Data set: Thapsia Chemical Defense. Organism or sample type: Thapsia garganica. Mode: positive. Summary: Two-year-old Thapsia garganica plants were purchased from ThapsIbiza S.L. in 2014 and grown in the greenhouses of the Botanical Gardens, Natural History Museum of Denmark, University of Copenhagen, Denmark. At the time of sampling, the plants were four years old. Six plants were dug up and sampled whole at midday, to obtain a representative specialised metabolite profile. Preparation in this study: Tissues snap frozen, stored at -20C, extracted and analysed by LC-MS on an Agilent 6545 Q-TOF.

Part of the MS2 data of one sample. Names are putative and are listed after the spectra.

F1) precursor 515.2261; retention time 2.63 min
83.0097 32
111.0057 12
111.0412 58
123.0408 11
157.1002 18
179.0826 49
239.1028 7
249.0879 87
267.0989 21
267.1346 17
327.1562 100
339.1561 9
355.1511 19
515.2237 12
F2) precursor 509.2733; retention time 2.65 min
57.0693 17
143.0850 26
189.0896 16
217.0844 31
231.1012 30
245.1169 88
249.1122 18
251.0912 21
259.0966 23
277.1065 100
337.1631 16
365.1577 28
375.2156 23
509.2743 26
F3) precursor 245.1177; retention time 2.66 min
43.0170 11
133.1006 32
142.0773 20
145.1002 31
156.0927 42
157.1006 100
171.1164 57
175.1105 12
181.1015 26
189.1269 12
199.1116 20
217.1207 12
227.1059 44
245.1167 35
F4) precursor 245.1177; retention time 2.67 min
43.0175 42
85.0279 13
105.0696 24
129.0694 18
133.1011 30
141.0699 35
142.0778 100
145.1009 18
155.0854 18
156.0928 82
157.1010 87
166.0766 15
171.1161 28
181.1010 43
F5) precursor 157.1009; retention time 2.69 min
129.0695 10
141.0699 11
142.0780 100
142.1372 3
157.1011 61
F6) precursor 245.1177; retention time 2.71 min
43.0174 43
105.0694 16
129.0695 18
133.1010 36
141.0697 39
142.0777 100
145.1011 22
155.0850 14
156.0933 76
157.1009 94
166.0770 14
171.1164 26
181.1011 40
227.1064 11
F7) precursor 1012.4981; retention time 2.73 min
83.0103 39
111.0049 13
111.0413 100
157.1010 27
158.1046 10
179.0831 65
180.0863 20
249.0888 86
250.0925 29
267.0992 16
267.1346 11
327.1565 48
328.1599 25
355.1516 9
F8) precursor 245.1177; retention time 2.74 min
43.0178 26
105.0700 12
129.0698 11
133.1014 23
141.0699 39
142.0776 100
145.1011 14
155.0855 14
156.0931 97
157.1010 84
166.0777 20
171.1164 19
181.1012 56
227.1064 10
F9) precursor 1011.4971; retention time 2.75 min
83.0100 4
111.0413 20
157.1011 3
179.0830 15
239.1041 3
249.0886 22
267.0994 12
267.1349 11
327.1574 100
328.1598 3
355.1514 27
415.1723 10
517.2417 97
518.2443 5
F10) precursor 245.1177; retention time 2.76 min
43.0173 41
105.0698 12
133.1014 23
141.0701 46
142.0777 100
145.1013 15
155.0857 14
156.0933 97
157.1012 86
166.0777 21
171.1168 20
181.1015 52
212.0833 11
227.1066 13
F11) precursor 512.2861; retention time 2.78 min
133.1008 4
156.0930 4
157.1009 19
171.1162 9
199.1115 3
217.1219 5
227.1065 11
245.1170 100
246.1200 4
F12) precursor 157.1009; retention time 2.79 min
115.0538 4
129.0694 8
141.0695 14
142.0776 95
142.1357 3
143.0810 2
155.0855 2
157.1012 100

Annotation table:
F1 (515.2261): Likely formula C26H36O9 ([M+Na]+, ion C26H36NaO9+). This ion alone may not settle the call.
F2 (509.2733): Likely formula C27H40O9 ([M+H]+, ion C27H41O9+).
F3 (245.1177): The ion is C15H17O3+. Estimated probability 1.00.
F4 (245.1177): Level 3: related to the [M+H]+ ion of Pterosin A, Cc1cc2c(c(C)c1CCO)C(=O)C(C)(CO)C2, with -H4 (-4.0313 Da). Ion C15H17O3+, neutral C15H16O3. The formula is firmer than the structure. Co-elutes with F2, which gives this ion as a fragment: possibly formed in the source.
F5 (157.1009): The ion is C12H13+.
F6 (245.1177): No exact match. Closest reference: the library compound, CC1=C2CC3OC3(C)CCC3OC3(C)CC2(O)OC1=O ([M+H-H2O]+ 263.1278), shifted by -18.0106 (-H2O). That gives C15H17O3+. The formula is firmer than the structure. Co-elutes with F2, which gives this ion as a fragment: possibly formed in the source.
F7 (1012.4981): No confident match or formula.
F8 (245.1177): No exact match. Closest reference: Pterosin A, Cc1cc2c(c(C)c1CCO)C(=O)C(C)(CO)C2 ([M+H]+ 249.1485), shifted by -4.0313 (-H4). That gives C15H16O3 ([M+H]+). The scaffold is a hypothesis. Co-elutes with F11, which gives this ion as a fragment: possibly formed in the source.
F9 (1011.4971): Unknown.
F10 (245.1177): Assigned ions: 181.1015 C14H13+, 171.1168 C13H15+, 157.1012 C12H13+, 145.1013 C11H13+, 141.0701 C11H9+, 133.1014 C10H13+. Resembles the [M+H]+ spectrum of Pterosin A (Cc1cc2c(c(C)c1CCO)C(=O)C(C)(CO)C2, m/z 249.1485); the precursor differs by -H4. Ion C15H17O3+, neutral C15H16O3. The formula is firmer than the structure. Co-elutes with F11, which gives this ion as a fragment: possibly formed in the source.
F11 (512.2861): Likely formula C26H38O9 ([M+NH4]+, ion C26H42NO9+).
F12 (157.1009): The ion is C12H13+.
